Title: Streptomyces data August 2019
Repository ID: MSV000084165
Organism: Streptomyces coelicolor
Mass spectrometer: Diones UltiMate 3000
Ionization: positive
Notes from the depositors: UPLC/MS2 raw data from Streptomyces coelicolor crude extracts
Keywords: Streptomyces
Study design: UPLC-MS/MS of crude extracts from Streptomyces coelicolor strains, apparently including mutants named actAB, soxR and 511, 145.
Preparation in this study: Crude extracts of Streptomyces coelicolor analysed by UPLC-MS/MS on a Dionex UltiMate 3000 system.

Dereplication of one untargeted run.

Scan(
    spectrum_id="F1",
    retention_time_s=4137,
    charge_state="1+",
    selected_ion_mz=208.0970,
    data={120.0806: (100, "C8H10N+ phenylalanine immonium"), 166.0857: (27, "C9H12NO2+ loss of C2H2O"), 162.0906: (12, "C10H12NO+ loss of CH2O2"), 84.9601: 3, 190.1217: 3, 136.0750: 2}
)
N-acetylphenylalanine, C11H13NO3, [M+H]+, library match (level 2). SMILES CC(=O)NC(Cc1ccccc1)C(=O)O. Compound class: Organic acids and derivatives > Carboxylic acids and derivatives.

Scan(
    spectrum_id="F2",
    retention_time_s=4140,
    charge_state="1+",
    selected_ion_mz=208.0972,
    data={120.0806: (100, "C8H10N+ phenylalanine immonium"), 166.0857: (33, "C9H12NO2+ loss of C2H2O"), 162.0907: (13, "C10H12NO+ loss of CH2O2"), 84.9602: 5, 136.0753: 3, 190.1226: 3}
)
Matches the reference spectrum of N-acetylphenylalanine. Formula C11H13NO3, ion [M+H]+, structure CC(=O)NC(Cc1ccccc1)C(=O)O. Class: Organic acids and derivatives > Carboxylic acids and derivatives.

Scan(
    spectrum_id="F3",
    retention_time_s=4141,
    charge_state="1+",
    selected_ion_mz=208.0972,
    data={120.0806: (100, "C8H10N+ phenylalanine immonium"), 166.0858: (27, "C9H12NO2+ loss of C2H2O"), 162.0905: (12, "C10H12NO+ loss of CH2O2"), 136.0754: 3, 84.9601: 3, 148.0752: 2, 102.9703: 2, 190.1228: 2}
)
[M+H]+, C11H13NO3, O=C(C)NC(Cc1ccccc1)C(=O)O, N-acetylphenylalanine [level 2]

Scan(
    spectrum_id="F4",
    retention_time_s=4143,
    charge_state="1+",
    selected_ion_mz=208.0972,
    data={120.0806: (100, "C8H10N+ phenylalanine immonium"), 166.0857: (28, "C9H12NO2+ loss of C2H2O"), 162.0909: (11, "C10H12NO+ loss of CH2O2"), 84.9602: 4, 136.0754: 4, 148.0754: 2, 131.0488: (2, "C9H7O+ loss of C2H7NO2")}
)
Putatively N-acetylphenylalanine (C11H13NO3, [M+H]+): CC(=O)NC(Cc1ccccc1)C(=O)O

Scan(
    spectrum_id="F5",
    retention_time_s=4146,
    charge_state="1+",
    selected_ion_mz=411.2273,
    data={135.0549: (100, "C7H7N2O+"), 411.2273: (22, "C24H31N2O4+ (precursor)"), 393.2145: (17, "C24H29N2O3+ loss of H2O"), 285.1456: 8, 375.2072: (8, "C24H27N2O2+ loss of 2 H2O"), 365.2222: (8, "C23H29N2O2+ loss of CH2O2"), 302.9764: 6, 145.8583: 5, 68.0503: (5, "C4H6N+")}
)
C24H31N2O4+ fits the precursor and fragments; [M+H]+ of C24H30N2O4. Structure not assigned.

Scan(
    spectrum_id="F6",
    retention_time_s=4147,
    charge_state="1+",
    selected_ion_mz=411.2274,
    data={135.0548: (100, "C7H7N2O+"), 411.2273: (23, "C24H31N2O4+ (precursor)"), 393.2159: (20, "C24H29N2O3+ loss of H2O"), 285.1465: (8, "C18H21O3+ loss of C6H10N2O"), 365.2212: (8, "C23H29N2O2+ loss of CH2O2"), 211.0820: 7, 326.7715: 7, 369.0698: 6, 184.8963: 6, 247.0003: 5}
)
Formula C24H30N2O4 ([M+H]+), rings plus double bonds: 11. No structure assigned.

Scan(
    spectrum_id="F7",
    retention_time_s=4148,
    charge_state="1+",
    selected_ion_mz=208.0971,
    data={120.0806: (100, "C8H10N+ phenylalanine immonium"), 166.0857: (30, "C9H12NO2+ loss of C2H2O"), 162.0905: (13, "C10H12NO+ loss of CH2O2"), 84.9600: 4, 136.0752: 3, 149.0594: (2, "C9H9O2+ (*C(Cc1ccccc1)C(=O)O)"), 148.0749: 2, 131.0492: (2, "C9H7O+ loss of C2H7NO2")}
)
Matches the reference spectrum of N-acetylphenylalanine. Formula C11H13NO3, ion [M+H]+, structure CC(=O)NC(Cc1ccccc1)C(=O)O.

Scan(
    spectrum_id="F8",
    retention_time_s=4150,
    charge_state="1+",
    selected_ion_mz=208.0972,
    data={120.0806: (100, "C8H10N+ phenylalanine immonium"), 166.0857: (24, "C9H12NO2+ loss of C2H2O"), 162.0906: (13, "C10H12NO+ loss of CH2O2"), 84.9601: 4, 136.0750: 4, 190.1221: 3}
)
[M+H]+, C11H13NO3, CC(=O)NC(Cc1ccccc1)C(=O)O, N-acetylphenylalanine [level 2]

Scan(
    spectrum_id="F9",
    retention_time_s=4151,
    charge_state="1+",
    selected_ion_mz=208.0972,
    data={120.0806: (100, "C8H10N+ phenylalanine immonium"), 166.0858: (25, "C9H12NO2+ loss of C2H2O"), 162.0907: (15, "C10H12NO+ loss of CH2O2"), 136.0754: 5, 84.9600: 3, 149.0591: (3, "C9H9O2+ (*C(Cc1ccccc1)C(=O)O)"), 190.1215: 2}
)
C11H13NO3, seen as [M+H]+. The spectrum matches N-acetylphenylalanine, CC(=O)NC(Cc1ccccc1)C(=O)O (MSI level 2). (Carboxylic acids and derivatives)

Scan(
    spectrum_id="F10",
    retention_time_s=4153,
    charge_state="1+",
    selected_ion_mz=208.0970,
    data={120.0806: (100, "C8H10N+ phenylalanine immonium"), 166.0856: (30, "C9H12NO2+ loss of C2H2O"), 162.0906: (11, "C10H12NO+ loss of CH2O2"), 84.9601: 4, 136.0753: 4, 148.0751: 2}
)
Level 2: N-acetylphenylalanine | C11H13NO3 | [M+H]+ | CC(=O)NC(Cc1ccccc1)C(=O)O

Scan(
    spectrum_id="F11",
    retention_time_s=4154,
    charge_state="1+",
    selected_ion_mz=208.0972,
    data={120.0806: (100, "C8H10N+ phenylalanine immonium"), 166.0856: (29, "C9H12NO2+ loss of C2H2O"), 162.0907: (14, "C10H12NO+ loss of CH2O2"), 136.0754: 5, 84.9601: 4}
)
C11H13NO3, seen as [M+H]+. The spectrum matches N-acetylphenylalanine, CC(=O)NC(Cc1ccccc1)C(=O)O (MSI level 2).

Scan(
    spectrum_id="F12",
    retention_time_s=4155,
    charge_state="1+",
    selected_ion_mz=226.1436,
    data={226.1433: (100, "C12H20NO3+ (precursor)"), 208.1325: (28, "C12H18NO2+ loss of H2O"), 185.1268: 14, 138.0911: (10, "C8H12NO+ loss of C4H8O2"), 173.9176: 7, 186.1237: 7, 71.0495: (6, "C4H7O+ loss of C8H13NO2"), 70.9296: 6, 51.9847: 5}
)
Likely formula C12H19NO3 ([M+H]+, ion C12H20NO3+).

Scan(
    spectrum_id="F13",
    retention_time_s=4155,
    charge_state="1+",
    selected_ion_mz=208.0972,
    data={120.0806: (100, "C8H10N+ phenylalanine immonium"), 166.0856: (28, "C9H12NO2+ loss of C2H2O"), 162.0905: (10, "C10H12NO+ loss of CH2O2"), 136.0754: 4, 84.9602: 3, 149.0595: (3, "C9H9O2+ (*C(Cc1ccccc1)C(=O)O)")}
)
[M+H]+ of N-acetylphenylalanine (C11H13NO3); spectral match. CC(=O)NC(Cc1ccccc1)C(=O)O. (Carboxylic acids and derivatives)

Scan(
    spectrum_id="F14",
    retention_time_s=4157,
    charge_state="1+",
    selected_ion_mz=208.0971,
    data={120.0806: (100, "C8H10N+ phenylalanine immonium"), 166.0856: (26, "C9H12NO2+ loss of C2H2O"), 162.0905: (13, "C10H12NO+ loss of CH2O2"), 136.0754: 4, 84.9600: 3, 208.0964: (2, "C11H14NO3+ (precursor)")}
)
Level 2: N-acetylphenylalanine | C11H13NO3 | [M+H]+ | C(C)(=O)NC(Cc1ccccc1)C(=O)O. Class: Organic acids and derivatives > Carboxylic acids and derivatives.

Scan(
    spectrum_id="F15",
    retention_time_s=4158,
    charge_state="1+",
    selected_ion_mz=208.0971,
    data={120.0806: (100, "C8H10N+ phenylalanine immonium"), 166.0857: (28, "C9H12NO2+ loss of C2H2O"), 162.0908: (10, "C10H12NO+ loss of CH2O2"), 84.9602: 5, 136.0754: 5, 190.1219: 4, 102.9702: 2}
)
C11H13NO3, seen as [M+H]+. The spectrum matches N-acetylphenylalanine, CC(=O)NC(Cc1ccccc1)C(=O)O (MSI level 2).

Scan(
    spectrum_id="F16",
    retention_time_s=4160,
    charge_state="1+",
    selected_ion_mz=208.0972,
    data={120.0806: (100, "C8H10N+ phenylalanine immonium"), 166.0856: (29, "C9H12NO2+ loss of C2H2O"), 162.0906: (13, "C10H12NO+ loss of CH2O2"), 84.9601: 4, 149.0591: (3, "C9H9O2+ (*C(Cc1ccccc1)C(=O)O)"), 136.0749: 2}
)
[M+H]+ of N-acetylphenylalanine (C11H13NO3); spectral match. CC(=O)NC(Cc1ccccc1)C(=O)O

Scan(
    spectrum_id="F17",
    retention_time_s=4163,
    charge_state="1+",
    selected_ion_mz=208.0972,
    data={120.0807: (100, "C8H10N+ phenylalanine immonium"), 166.0857: (30, "C9H12NO2+ loss of C2H2O"), 162.0908: (12, "C10H12NO+ loss of CH2O2"), 136.0759: 5, 84.9603: 4, 208.0970: (2, "C11H14NO3+ (precursor)"), 149.0595: (2, "C9H9O2+ (*C(Cc1ccccc1)C(=O)O)")}
)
C11H13NO3, seen as [M+H]+. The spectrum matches N-acetylphenylalanine, CC(=O)NC(Cc1ccccc1)C(=O)O (MSI level 2).

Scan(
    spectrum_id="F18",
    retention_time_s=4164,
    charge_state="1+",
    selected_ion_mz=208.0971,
    data={120.0807: (100, "C8H10N+ phenylalanine immonium"), 166.0858: (31, "C9H12NO2+ loss of C2H2O"), 162.0909: (10, "C10H12NO+ loss of CH2O2"), 136.0755: 4, 84.9601: 4, 148.0747: 3}
)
[M+H]+ of N-acetylphenylalanine (C11H13NO3); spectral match. CC(=O)NC(Cc1ccccc1)C(=O)O. Class: Organic acids and derivatives / Carboxylic acids and derivatives.

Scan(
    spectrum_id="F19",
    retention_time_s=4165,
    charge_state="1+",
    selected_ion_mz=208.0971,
    data={120.0807: (100, "C8H10N+ phenylalanine immonium"), 166.0857: (33, "C9H12NO2+ loss of C2H2O"), 162.0911: (14, "C10H12NO+ loss of CH2O2"), 84.9601: 4, 136.0752: 3, 149.0594: (2, "C9H9O2+ (*C(Cc1ccccc1)C(=O)O)"), 190.1210: 2}
)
Neutral formula C11H13NO3 ([M+H]+); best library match N-acetylphenylalanine, SMILES CC(=O)NC(Cc1ccccc1)C(=O)O.

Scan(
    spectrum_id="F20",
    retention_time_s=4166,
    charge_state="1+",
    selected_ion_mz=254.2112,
    data={83.0860: (100, "C6H11+ loss of C9H17NO2"), 201.1632: (79, "C15H21+ loss of 2 H2O + NH3"), 177.1634: (74, "C13H21+ loss of C2H7NO2"), 93.0701: (65, "C7H9+ loss of C8H19NO2"), 219.1732: (60, "C15H23O+ loss of H2O + NH3"), 135.0802: (53, "C9H11O+ loss of C6H17NO"), 121.0647: (46, "C8H9O+ loss of C7H19NO"), 153.0902: (46, "C9H13O2+ loss of C6H15N"), 237.1837: (44, "C15H25O2+ loss of NH3"), 97.1016: (42, "C7H13+ loss of C8H15NO2"), 81.0705: (39, "C6H9+ loss of C9H19NO2"), 107.0857: (38, "C8H11+ loss of C7H17NO2"), 95.0856: (35, "C7H11+ loss of C8H17NO2"), 55.0551: (27, "C4H7+ loss of C11H21NO2"), 109.1012: (26, "C8H13+ loss of C7H15NO2"), 123.1164: (24, "C9H15+ loss of C6H13NO2"), 69.0705: (23, "C5H9+ loss of C10H19NO2"), 99.0443: (23, "C5H7O2+ loss of C10H21N")}
)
The ion is C15H28NO2+.

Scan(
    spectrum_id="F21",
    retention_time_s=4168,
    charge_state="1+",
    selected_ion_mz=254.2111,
    data={83.0860: (100, "C6H11+ loss of C9H17NO2"), 177.1629: (75, "C13H21+ loss of C2H7NO2"), 201.1632: (71, "C15H21+ loss of 2 H2O + NH3"), 237.1842: (62, "C15H25O2+ loss of NH3"), 219.1736: (57, "C15H23O+ loss of H2O + NH3"), 93.0704: (56, "C7H9+ loss of C8H19NO2"), 97.1014: (50, "C7H13+ loss of C8H15NO2"), 135.0801: (48, "C9H11O+ loss of C6H17NO"), 153.0906: (48, "C9H13O2+ loss of C6H15N"), 95.0859: (47, "C7H11+ loss of C8H17NO2"), 81.0703: (42, "C6H9+ loss of C9H19NO2"), 107.0856: (39, "C8H11+ loss of C7H17NO2"), 139.0750: (36, "C8H11O2+ loss of C7H17N"), 121.0647: (35, "C8H9O+ loss of C7H19NO"), 109.1013: (28, "C8H13+ loss of C7H15NO2"), 121.1010: (25, "C9H13+ loss of C6H15NO2"), 55.0551: (25, "C4H7+ loss of C11H21NO2"), 149.0956: 23}
)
The ion is C15H28NO2+.

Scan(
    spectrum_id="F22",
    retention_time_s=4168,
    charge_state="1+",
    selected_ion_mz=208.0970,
    data={120.0807: (100, "C8H10N+ phenylalanine immonium"), 166.0856: (28, "C9H12NO2+ loss of C2H2O"), 162.0910: (11, "C10H12NO+ loss of CH2O2"), 84.9601: 6, 136.0750: 4, 149.0594: (3, "C9H9O2+ (*C(Cc1ccccc1)C(=O)O)"), 91.8771: 2}
)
Neutral formula C11H13NO3 ([M+H]+); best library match N-acetylphenylalanine, SMILES CC(=O)NC(Cc1ccccc1)C(=O)O. Belongs to Organic acids and derivatives / Carboxylic acids and derivatives.

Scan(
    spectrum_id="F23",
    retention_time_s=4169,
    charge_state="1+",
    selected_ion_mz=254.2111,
    data={83.0860: (100, "C6H11+ loss of C9H17NO2"), 201.1634: (77, "C15H21+ loss of 2 H2O + NH3"), 177.1632: (69, "C13H21+ loss of C2H7NO2"), 93.0702: (62, "C7H9+ loss of C8H19NO2"), 237.1842: (62, "C15H25O2+ loss of NH3"), 219.1739: (54, "C15H23O+ loss of H2O + NH3"), 135.0800: (51, "C9H11O+ loss of C6H17NO"), 97.1014: (46, "C7H13+ loss of C8H15NO2"), 153.0907: (40, "C9H13O2+ loss of C6H15N"), 95.0859: (40, "C7H11+ loss of C8H17NO2"), 107.0859: (38, "C8H11+ loss of C7H17NO2"), 121.0648: (38, "C8H9O+ loss of C7H19NO"), 121.1009: (33, "C9H13+ loss of C6H15NO2"), 81.0703: (30, "C6H9+ loss of C9H19NO2"), 139.0751: (30, "C8H11O2+ loss of C7H17N"), 109.1014: (29, "C8H13+ loss of C7H15NO2"), 67.0550: (22, "C5H7+ loss of C10H21NO2"), 55.0551: (22, "C4H7+ loss of C11H21NO2")}
)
The ion is C15H28NO2+.

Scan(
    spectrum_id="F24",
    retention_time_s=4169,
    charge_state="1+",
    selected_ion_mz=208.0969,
    data={120.0806: (100, "C8H10N+ phenylalanine immonium"), 166.0857: (35, "C9H12NO2+ loss of C2H2O"), 162.0906: (13, "C10H12NO+ loss of CH2O2"), 84.9603: 4, 136.0757: 3, 190.1222: 2, 164.1068: 2}
)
Neutral formula C11H13NO3 ([M+H]+); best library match N-acetylphenylalanine, SMILES CC(=O)NC(Cc1ccccc1)C(=O)O.

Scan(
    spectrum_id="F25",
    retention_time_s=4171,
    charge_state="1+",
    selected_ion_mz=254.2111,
    data={83.0860: (100, "C6H11+ loss of C9H17NO2"), 177.1630: (77, "C13H21+ loss of C2H7NO2"), 201.1630: (62, "C15H21+ loss of 2 H2O + NH3"), 121.0648: (60, "C8H9O+ loss of C7H19NO"), 93.0702: (60, "C7H9+ loss of C8H19NO2"), 135.0803: (54, "C9H11O+ loss of C6H17NO"), 219.1733: (53, "C15H23O+ loss of H2O + NH3"), 237.1841: (53, "C15H25O2+ loss of NH3"), 95.0858: (46, "C7H11+ loss of C8H17NO2"), 153.0903: (44, "C9H13O2+ loss of C6H15N"), 81.0704: (41, "C6H9+ loss of C9H19NO2"), 97.1015: (40, "C7H13+ loss of C8H15NO2"), 107.0856: (40, "C8H11+ loss of C7H17NO2"), 139.0750: (29, "C8H11O2+ loss of C7H17N"), 121.1011: (26, "C9H13+ loss of C6H15NO2"), 55.0551: (25, "C4H7+ loss of C11H21NO2"), 149.0956: 24, 109.1011: (23, "C8H13+ loss of C7H15NO2")}
)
The ion is C15H28NO2+.

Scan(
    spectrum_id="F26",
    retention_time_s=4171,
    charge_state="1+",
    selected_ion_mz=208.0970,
    data={120.0807: (100, "C8H10N+ phenylalanine immonium"), 166.0856: (25, "C9H12NO2+ loss of C2H2O"), 162.0907: (12, "C10H12NO+ loss of CH2O2"), 84.9603: 4, 136.0753: 4, 190.1212: 2, 149.0588: (2, "C9H9O2+ (*C(Cc1ccccc1)C(=O)O)")}
)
[M+H]+ of N-acetylphenylalanine (C11H13NO3); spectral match. CC(=O)NC(Cc1ccccc1)C(=O)O

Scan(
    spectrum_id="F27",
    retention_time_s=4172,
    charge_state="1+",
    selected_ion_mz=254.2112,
    data={83.0860: (100, "C6H11+ loss of C9H17NO2"), 177.1630: (69, "C13H21+ loss of C2H7NO2"), 201.1631: (57, "C15H21+ loss of 2 H2O + NH3"), 237.1838: (50, "C15H25O2+ loss of NH3"), 93.0703: (49, "C7H9+ loss of C8H19NO2"), 135.0801: (48, "C9H11O+ loss of C6H17NO"), 219.1736: (46, "C15H23O+ loss of H2O + NH3"), 121.0648: (38, "C8H9O+ loss of C7H19NO"), 97.1014: (37, "C7H13+ loss of C8H15NO2"), 153.0906: (36, "C9H13O2+ loss of C6H15N"), 107.0858: (31, "C8H11+ loss of C7H17NO2"), 95.0857: (29, "C7H11+ loss of C8H17NO2"), 139.0751: (27, "C8H11O2+ loss of C7H17N"), 121.1012: (26, "C9H13+ loss of C6H15NO2"), 69.0707: (26, "C5H9+ loss of C10H19NO2"), 81.0704: (26, "C6H9+ loss of C9H19NO2"), 55.0551: (24, "C4H7+ loss of C11H21NO2"), 149.0955: 24}
)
The ion is C15H28NO2+.

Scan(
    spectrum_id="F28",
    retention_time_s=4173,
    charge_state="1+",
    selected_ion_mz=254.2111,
    data={83.0860: (100, "C6H11+ loss of C9H17NO2"), 201.1633: (86, "C15H21+ loss of 2 H2O + NH3"), 93.0703: (76, "C7H9+ loss of C8H19NO2"), 177.1632: (75, "C13H21+ loss of C2H7NO2"), 219.1736: (62, "C15H23O+ loss of H2O + NH3"), 135.0801: (61, "C9H11O+ loss of C6H17NO"), 237.1843: (51, "C15H25O2+ loss of NH3"), 153.0906: (48, "C9H13O2+ loss of C6H15N"), 97.1016: (48, "C7H13+ loss of C8H15NO2"), 121.0646: (43, "C8H9O+ loss of C7H19NO"), 95.0858: (42, "C7H11+ loss of C8H17NO2"), 139.0750: (39, "C8H11O2+ loss of C7H17N"), 107.0857: (36, "C8H11+ loss of C7H17NO2"), 81.0704: (33, "C6H9+ loss of C9H19NO2"), 55.0550: (31, "C4H7+ loss of C11H21NO2"), 121.1012: (28, "C9H13+ loss of C6H15NO2"), 109.1014: (27, "C8H13+ loss of C7H15NO2"), 149.0957: 27}
)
The ion is C15H28NO2+.

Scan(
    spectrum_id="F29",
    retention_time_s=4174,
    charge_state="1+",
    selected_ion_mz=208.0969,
    data={120.0807: (100, "C8H10N+ phenylalanine immonium"), 166.0857: (27, "C9H12NO2+ loss of C2H2O"), 162.0910: (14, "C10H12NO+ loss of CH2O2"), 84.9599: 4, 136.0749: 2}
)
Level 2: N-acetylphenylalanine | C11H13NO3 | [M+H]+ | CC(=O)NC(Cc1ccccc1)C(=O)O
